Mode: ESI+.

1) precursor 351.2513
Dominant, >25% at m/z 179.142 [C12H19O+ (C9H16O3 lost)]	107.086 [C8H11+]	93.070 [C7H9+]	135.117 [C10H15+]	251.178 [C19H23+ (C2H12O4 lost)]	253.194 [C19H25+ (C2H10O4 lost)]	269.190 [C19H25O+ (C2H10O3 lost)]	81.070 [C6H9+]	271.205 [C19H27O+ (C2H8O3 lost)]	71.086 [C5H11+]	133.101 [C10H13+]	95.086 [C7H11+]	287.200 [C19H27O2+ (C2H8O2 lost)]	121.101 [C9H13+].
-> Ion C21H35O4+, likely [M+H]+ of C21H34O4; structure open. Confidence 0.85. RT = 558 s.
Candidates for C21H34O4 [M+H]+, with the chance of each: Tetrahydrocorticosterone, CC12CC(O)C3C(CCC4CC(O)CCC43C)C1CCC2C(=O)CO: 0.17; Pregnanetriolone, CC(O)C1(O)CCC2C3CCC4CC(O)CCC4(C)C3C(=O)CC21C: 0.06; something else: 0.77

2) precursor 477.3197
Intermediate, 5-25% at m/z 83.086 [C6H11+]	109.101 [C8H13+]	191.106 [C12H15O2+]	69.070 [C5H9+]	189.091 [C12H13O2+]	67.055 [C5H7+]	97.101 [C7H13+]	127.075 [C7H11O2+]	55.055 [C4H7+].
Dominant, >25% at m/z 123.117 [C9H15+]	333.241 [C21H33O3+ (C7H12O3 lost)]	81.070 [C6H9+]	95.086 [C7H11+]	133.101 [C10H13+].
-> Composition C28H45O6+; not identified further. Confidence 0.95. RT = 559 s

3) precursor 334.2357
Intermediate, 5-25% at m/z 211.148	299.200 [C20H27O2+ (H2O + NH3 lost)]	133.101 [C10H13+]	107.086 [C8H11+]	254.198	171.116 [C13H15+ (C7H17NO3 lost)]	159.116 [C12H15+ (C8H17NO3 lost)]	153.090 [C9H13O2+ (C11H19NO lost)]	147.117 [C11H15+ (C9H17NO3 lost)]	81.070 [C6H9+]	95.086 [C7H11+]	123.117 [C9H15+]	109.101 [C8H13+].
Dominant, >25% at m/z 253.194 [C19H25+ (CH7NO3 lost)].
-> Ion C20H32NO3+, likely [M+NH4]+ of C20H28O3; structure open. Confidence 0.99. RT = 560 s

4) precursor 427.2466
Intermediate, 5-25% at m/z 215.179 [C16H23+]	185.132 [C14H17+]	175.148 [C13H19+]	244.178	395.220 [C25H31O4+ (CH4O lost)]	199.147 [C15H19+]	169.049 [C8H9O4+]	377.210 [C25H29O3+ (CH6O2 lost)]	183.117 [C14H15+]	159.116 [C12H15+]	349.214.
Dominant, >25% at m/z 243.174 [C17H23O+ (C9H12O4 lost)]	151.039 [C8H7O3+]	225.163 [C17H21+].
-> Composition C26H35O5+; not identified further. Confidence 0.99. RT = 560 s

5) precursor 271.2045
Dominant, >25% at m/z 211.147 [C16H19+ (C3H8O lost)]	171.116 [C13H15+ (C6H12O lost)]	159.116 [C12H15+ (C7H12O lost)]	197.132 [C15H17+ (C4H10O lost)]	131.085 [C10H11+ (C9H16O lost)]	253.194 [C19H25+ (H2O lost)]	155.085 [C12H11+ (C7H16O lost)]	271.205 [precursor]	173.132 [C13H17+ (C6H10O lost)]	109.101 [C8H13+ (C11H14O lost)]	230.211	183.117 [C14H15+ (C5H12O lost)]	95.086 [C7H11+ (C12H16O lost)]	157.100 [C12H13+ (C7H14O lost)].
-> Composition C19H27O+; not identified further. Confidence 1.00. RT = 560 s

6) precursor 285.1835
Intermediate, 5-25% at m/z 209.132 [C16H17+ (C3H8O2 lost)]	227.142 [C16H19O+ (C3H6O lost)]	59.050 [C3H7O+]	183.117 [C14H15+ (C5H10O2 lost)]	197.132 [C15H17+ (C4H8O2 lost)]	226.131	224.119	239.179 [C18H23+ (CH2O2 lost)]	207.116 [C16H15+ (C3H10O2 lost)]	268.178.
Dominant, >25% at m/z 225.127 [C16H17O+ (C3H8O lost)]	285.184 [precursor]	267.174 [C19H23O+ (H2O lost)]	85.065 [C5H9O+].
-> Composition C19H25O2+; not identified further. Confidence 1.00. RT = 562 s

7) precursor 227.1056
Intermediate, 5-25% at m/z 91.054 [C7H7+ (C8H8O2 lost)]	121.065 [C8H9O+ (C7H6O lost)]	143.085 [C11H11+ (C4H4O2 lost)]	135.116	135.043 [C8H7O2+ (C7H8 lost)]	95.085 [C7H11+ (C8H4O2 lost)]	114.091	81.070 [C6H9+ (C9H6O2 lost)]	195.080 [C14H11O+ (CH4O lost)]	163.940	131.085 [C10H11+ (C5H4O2 lost)].
Dominant, >25% at m/z 227.106 [precursor]	117.070 [C9H9+ (C6H6O2 lost)]	149.059 [C9H9O2+ (C6H6 lost)].
-> Composition C15H15O2+; not identified further. Confidence 1.00. RT = 562 s

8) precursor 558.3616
Minor, <5% at m/z 379.303	154.049 [C7H8NO3+]	140.070 [C7H10NO2+]	129.074	397.313	85.029.
Intermediate, 5-25% at m/z 396.310 [C23H42NO4+ (C6H10O5 lost)]	172.060 [C7H10NO4+]	360.288 [C23H38NO2+ (C6H14O7 lost)]	130.065 [C9H8N+].
Dominant, >25% at m/z 128.070 [C6H10NO2+]	378.299 [C23H40NO3+ (C6H12O6 lost)].
-> Ion C29H52NO9+, likely [M+H]+ of C29H51NO9; structure open. Class: Fatty Acyls. Confidence 0.99. RT = 562 s.
Candidates for C29H51NO9 [M+H]+, with the chance of each: Epicoccamide, CC(CCCCCCCCCCCCCCOC1OC(CO)C(O)C(O)C1O)C(O)=C1C(=O)C(C)N(C)C1=O: 0.30; something else: 0.70

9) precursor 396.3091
Minor, <5% at m/z 129.074	81.070	396.309 [precursor].
Intermediate, 5-25% at m/z 378.299 [C23H40NO3+ (H2O lost)]	140.070 [C7H10NO2+]	154.049 [C7H8NO3+]	360.287	95.086 [C7H11+].
Dominant, >25% at m/z 128.070 [C6H10NO2+]	172.060 [C7H10NO4+].
-> Composition C23H42NO4+; not identified further. Confidence 1.00. RT = 563 s

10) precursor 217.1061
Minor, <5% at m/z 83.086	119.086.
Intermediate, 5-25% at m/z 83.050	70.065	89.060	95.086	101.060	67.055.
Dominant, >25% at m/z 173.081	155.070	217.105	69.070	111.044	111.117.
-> No annotation. RT = 564 s

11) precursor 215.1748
Minor, <5% at m/z 83.086 [C6H11+ (C5H12N2O2 lost)]	95.086	109.101.
Intermediate, 5-25% at m/z 128.107 [C7H14NO+ (C4H9NO lost)]	127.112 [C8H15O+ (C3H8N2O lost)]	116.071 [C5H10NO2+ (C6H13N lost)]	197.165 [C11H21N2O+ (H2O lost)].
Dominant, >25% at m/z 70.066 [C4H8N+ (C7H15NO2 lost)]	118.122 [C6H16NO+ (C5H7NO lost)]	215.175 [precursor].
-> Composition C11H23N2O2+; not identified further. Class: Carboxylic acids and derivatives. Confidence 1.00. RT = 566 s

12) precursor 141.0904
Intermediate, 5-25% at m/z 67.055 [C5H7+ (C3H6O2 lost)]	101.055	113.096 [C7H13O+ (CO lost)]	123.080 [C8H11O+ (H2O lost)]	83.049 [C5H7O+ (C3H6O lost)]	111.044 [C6H7O2+ (C2H6 lost)]	113.060 [C6H9O2+ (C2H4 lost)]	60.045	123.117	83.086 [C6H11+ (C2H2O2 lost)]	95.050 [C6H7O+ (C2H6O lost)].
Dominant, >25% at m/z 95.086 [C7H11+ (CH2O2 lost)]	81.070 [C6H9+ (C2H4O2 lost)]	141.091 [precursor].
-> Composition C8H13O2+; not identified further. Confidence 1.00. RT = 566 s

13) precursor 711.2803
Minor, <5% at m/z 195.046	70.037	121.101 [C9H13+]	291.682	289.215.
Intermediate, 5-25% at m/z 539.208 [C24H36NaO12+ (C8H12O4 lost)]	69.034 [C4H5O+]	282.102	454.178	368.138.
Dominant, >25% at m/z 281.099 [C12H18NaO6+]	367.135 [C16H24NaO8+]	453.173 [C20H30NaO10+]	195.062 [C8H12NaO4+].
-> Composition C32H48NaO16+; not identified further. Confidence 0.99. RT = 567 s

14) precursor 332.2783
Dominant, >25% at m/z 95.086 [C7H11+]	81.070 [C6H9+]	67.055 [C5H7+]	109.101 [C8H13+]	203.106	135.116 [C10H15+ (C8H23NO4 lost)]	149.059	83.086 [C6H11+]	107.086 [C8H11+]	121.101 [C9H13+]	269.190	69.070 [C5H9+]	93.070 [C7H9+]	147.117 [C11H15+ (C7H23NO4 lost)].
-> Ion C18H38NO4+, likely [M+NH4]+ of C18H34O4; structure open. Confidence 0.91. RT = 567 s

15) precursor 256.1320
Intermediate, 5-25% at m/z 131.086 [C10H11+ (C6H7NO2 lost)]	134.096 [C9H12N+ (C7H6O2 lost)]	109.101 [C8H13+ (C8H5NO2 lost)]	81.070 [C6H9+ (C10H9NO2 lost)]	173.132 [C13H17+ (C3HNO2 lost)]	238.122 [C16H16NO+ (H2O lost)]	95.085 [C7H11+ (C9H7NO2 lost)]	171.115	69.070 [C5H9+ (C11H9NO2 lost)]	133.101 [C10H13+ (C6H5NO2 lost)].
Dominant, >25% at m/z 105.034 [C7H5O+ (C9H13NO lost)]	117.070 [C9H9+ (C7H9NO2 lost)]	91.055 [C7H7+ (C9H11NO2 lost)]	163.075 [C10H11O2+ (C6H7N lost)].
-> Ion C16H18NO2+, likely [M+H]+ of C16H17NO2; structure open. Class: Benzene and substituted derivatives. Confidence 0.91. RT = 568 s

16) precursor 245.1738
Intermediate, 5-25% at m/z 171.138 [C10H19O2+ (C3H6O2 lost)]	79.055	93.070 [C7H9+ (C6H16O4 lost)]	67.055	55.055	83.086 [C6H11+ (C7H14O4 lost)]	81.070 [C6H9+ (C7H16O4 lost)]	171.102 [C9H15O3+ (C4H10O lost)].
Dominant, >25% at m/z 125.096 [C8H13O+ (C5H12O3 lost)]	97.101 [C7H13+ (C6H12O4 lost)]	107.085 [C8H11+ (C5H14O4 lost)]	153.090	135.080	217.142 [C11H21O4+ (C2H4 lost)].
-> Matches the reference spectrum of Diethyl azelate. Formula C13H24O4, ion [M+H]+, structure CCOC(=O)CCCCCCCC(=O)OCC. Compound class: Lipids and lipid-like molecules > Fatty Acyls. RT = 570 s

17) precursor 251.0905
Minor, <5% at m/z 98.984	105.034	101.060	138.055	233.190	177.054	150.026	107.085.
Intermediate, 5-25% at m/z 59.050 [C3H7O+ (C10H8O4 lost)]	209.131	234.083.
Dominant, >25% at m/z 251.090 [precursor]	233.080 [C13H13O4+ (H2O lost)]	149.023 [C8H5O3+ (C5H10O2 lost)].
-> Ion C13H15O5+, likely [M+H]+ of C13H14O5; structure open. Confidence 0.94. RT = 572 s.
Candidates for C13H14O5 [M+H]+, with the chance of each: Citrinin, CC1=c2c(C)c(O)c(C(=O)O)c(O)c2=COC1C: 0.29; 4-(1,3-benzodioxol-5-yl)-3,3-dimethyl-4-oxobutanoic acid, CC(C)(CC(=O)O)C(=O)c1ccc2c(c1)OCO2: 0.05; 4-(1,3-benzodioxol-5-yl)-2,3-dimethyl-4-oxobutanoic acid, CC(C(=O)O)C(C)C(=O)c1ccc2c(c1)OCO2: 0.05; 4-(1,3-benzodioxol-5-yl)-2,2-dimethyl-4-oxobutanoic acid, CC(C)(CC(=O)c1ccc2c(c1)OCO2)C(=O)O: 0.05; something else: 0.56

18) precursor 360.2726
Minor, <5% at m/z 173.132 [C13H17+ (C6H21NO5 lost)]	127.039 [C6H7O3+]	263.087.
Intermediate, 5-25% at m/z 163.075 [C10H11O2+ (C9H27NO3 lost)]	109.102 [C8H13+]	88.040 [C3H6NO2+]	85.029 [C4H5O2+]	95.086 [C7H11+]	147.081 [C10H11O+]	343.152	81.070 [C6H9+]	111.080 [C7H11O+].
Dominant, >25% at m/z 106.050 [C3H8NO3+]	60.045 [C2H6NO+].
-> Ion C19H38NO5+, likely [M+H]+ of C19H37NO5; structure open. Class: Carboxylic acids and derivatives. Confidence 0.92. RT = 573 s

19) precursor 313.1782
Minor, <5% at m/z 92.058	107.086 [C8H11+]	211.112 [C15H15O+ (C5H10O2 lost)]	95.086 [C7H11+]	197.096 [C14H13O+ (C6H12O2 lost)]	159.080.
Intermediate, 5-25% at m/z 267.173 [C19H23O+ (CH2O2 lost)]	313.179 [precursor]	145.064 [C10H9O+ (C10H16O2 lost)]	294.212	81.070 [C6H9+].
Dominant, >25% at m/z 91.054 [C7H7+]	149.023 [C8H5O3+ (C12H20 lost)]	185.095 [C13H13O+ (C7H12O2 lost)].
-> Composition C20H25O3+; not identified further. Confidence 1.00. RT = 575 s

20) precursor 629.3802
Minor, <5% at m/z 188.114	227.142.
Intermediate, 5-25% at m/z 316.197	269.189 [C19H25O+].
Dominant, >25% at m/z 315.194 [C20H27O3+]	187.111 [C13H15O+].
-> Composition C40H53O6+; not identified further. Class: Prenol lipids. Confidence 0.96. RT = 577 s

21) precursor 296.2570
Intermediate, 5-25% at m/z 93.070 [C7H9+]	123.117 [C9H15+ (C9H19NO2 lost)]	135.117 [C10H15+ (C8H19NO2 lost)]	173.132	121.101 [C9H13+ (C9H21NO2 lost)]	251.179	279.231 [C18H31O2+ (NH3 lost)]	79.055 [C6H7+]	69.070 [C5H9+]	107.086 [C8H11+ (C10H23NO2 lost)].
Dominant, >25% at m/z 95.086 [C7H11+]	81.070 [C6H9+]	67.055 [C5H7+]	109.101 [C8H13+ (C10H21NO2 lost)].
-> Composition C18H34NO2+; not identified further. Confidence 1.00. RT = 578 s

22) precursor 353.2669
Dominant, >25% at m/z 95.086 [C7H11+]	183.138 [C11H19O2+ (C10H18O2 lost)]	81.070 [C6H9+]	67.055 [C5H7+]	109.101 [C8H13+]	135.117 [C10H15+]	121.101 [C9H13+]	69.070 [C5H9+]	107.086 [C8H11+]	83.086 [C6H11+]	93.070 [C7H9+]	251.237 [C17H31O+ (C4H6O3 lost)]	79.055 [C6H7+]	153.127 [C10H17O+].
-> Composition C21H37O4+; not identified further. Confidence 1.00. RT = 579 s

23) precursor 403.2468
Intermediate, 5-25% at m/z 347.182	386.239	177.091 [C11H13O2+]	151.075 [C9H11O2+]	217.121 [C14H17O2+ (C10H18O3 lost)]	329.173 [C20H25O4+ (C4H10O lost)]	189.090 [C12H13O2+]	191.106 [C12H15O2+]	403.247 [precursor]	193.086 [C11H13O3+].
Dominant, >25% at m/z 385.236 [C24H33O4+ (H2O lost)]	205.085 [C12H13O3+ (C12H22O2 lost)]	301.178 [C19H25O3+ (C5H10O2 lost)]	319.189 [C19H27O4+ (C5H8O lost)].
-> Composition C24H35O5+; not identified further. Confidence 1.00. RT = 580 s

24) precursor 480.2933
Minor, <5% at m/z 283.167.
Intermediate, 5-25% at m/z 301.179 [C19H25O3+ (C7H17NO4 lost)]	386.239	404.250	205.085 [C12H13O3+]	329.173	348.187	217.121 [C14H17O2+]	367.224	320.192.
Dominant, >25% at m/z 385.236 [C24H33O4+ (C2H9NO3 lost)]	403.247 [C24H35O5+ (C2H7NO2 lost)]	347.183	319.189 [C19H27O4+ (C7H15NO3 lost)].
-> Ion C26H42NO7+, likely [M+NH4]+ of C26H38O7; structure open. Confidence 0.99. RT = 580 s.
Candidates for C26H38O7 [M+NH4]+, with the chance of each: COc1cc(OC)c2c(c1)C(CCCCCCCCCC(=O)CCC(C)OC(C)=O)OC2=O (in silico): 0.11; CJ-13, COc1cc(OC)c2c(c1)C(CCCCCCCCCC(CCC(C)=O)OC(C)=O)OC2=O: 0.05; something else: 0.84

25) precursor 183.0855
Intermediate, 5-25% at m/z 85.029 [C4H5O2+ (C2H10O4 lost)]	98.984	113.964	147.065 [C6H11O4+ (2 H2O lost)]	99.044 [C5H7O2+ (CH8O4 lost)]	111.044 [C6H7O2+ (H8O4 lost)]	87.044 [C4H7O2+ (C2H8O4 lost)]	129.055 [C6H9O3+ (3 H2O lost)]	105.034	61.029 [C2H5O2+ (C4H10O4 lost)]	57.034 [C3H5O+ (C3H10O5 lost)]	71.050 [C4H7O+ (C2H8O5 lost)].
Dominant, >25% at m/z 69.034 [C4H5O+ (C2H10O5 lost)]	83.049 [C5H7O+ (CH8O5 lost)].
-> Ion C6H15O6+, likely [M+H]+ of C6H14O6; structure open. Confidence 0.99. RT = 581 s.
Candidates for C6H14O6 [M+H]+, with the chance of each: Mannitol, OCC(O)C(O)C(O)C(O)CO: 0.25; something else: 0.75

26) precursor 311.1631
Minor, <5% at m/z 311.164 [precursor]	224.115	250.134	237.163.
Intermediate, 5-25% at m/z 267.173 [C19H23O+ (CO2 lost)]	266.161	293.209	284.172	225.127 [C16H17O+ (C4H6O2 lost)]	222.103.
Dominant, >25% at m/z 265.158 [C19H21O+ (CH2O2 lost)]	283.168 [C19H23O2+ (CO lost)]	223.111 [C16H15O+ (C4H8O2 lost)].
-> Composition C20H23O3+; not identified further. Confidence 0.97. RT = 582 s

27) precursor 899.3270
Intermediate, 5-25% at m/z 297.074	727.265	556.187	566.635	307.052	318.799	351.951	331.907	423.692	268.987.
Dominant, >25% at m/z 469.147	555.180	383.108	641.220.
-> Unknown. RT = 584 s

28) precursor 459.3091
Minor, <5% at m/z 83.086	229.000	81.070	419.085.
Intermediate, 5-25% at m/z 204.110	69.070 [C5H9+]	247.011	333.047	386.205	315.038	187.112 [C13H15O+]	95.086 [C7H11+].
Dominant, >25% at m/z 203.106 [C13H15O2+]	69.034 [C4H5O+].
-> Composition C28H43O5+; not identified further. Confidence 0.97. RT = 584 s

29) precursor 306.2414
Intermediate, 5-25% at m/z 155.085 [C12H11+ (C7H21NO2 lost)]	288.221	159.116 [C12H15+ (C7H17NO2 lost)]	81.070 [C6H9+]	171.117	185.132	227.179 [C17H23+ (C2H9NO2 lost)]	254.198.
Dominant, >25% at m/z 133.064 [C9H9O+ (C10H23NO lost)]	253.194 [C19H25+ (2 H2O + NH3 lost)]	197.132	287.222	211.147 [C16H19+ (C3H13NO2 lost)]	133.101 [C10H13+ (C9H19NO2 lost)].
-> Ion C19H32NO2+, likely [M+NH4]+ of C19H28O2; structure open. Confidence 0.97. RT = 585 s

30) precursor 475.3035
Intermediate, 5-25% at m/z 303.232 [C20H31O2+ (C8H12O4 lost)]	203.106 [C13H15O2+]	81.070 [C6H9+]	215.143 [C15H19O+]	233.153 [C15H21O2+]	107.085 [C8H11+]	187.112 [C13H15O+]	95.086 [C7H11+]	121.101 [C9H13+]	127.075 [C7H11O2+]	57.070 [C4H9+].
Dominant, >25% at m/z 179.106 [C11H15O2+]	69.070 [C5H9+]	83.086 [C6H11+].
-> The ion is best explained as C28H43O6+. RT = 586 s

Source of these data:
Organisms in the study include: Bacteria, Fungi
Instrument: Q Exactive Plus
Preparation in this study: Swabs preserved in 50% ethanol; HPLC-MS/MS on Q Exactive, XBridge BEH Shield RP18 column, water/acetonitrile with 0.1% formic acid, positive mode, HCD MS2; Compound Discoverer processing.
Material: building material coupon swab
Setting: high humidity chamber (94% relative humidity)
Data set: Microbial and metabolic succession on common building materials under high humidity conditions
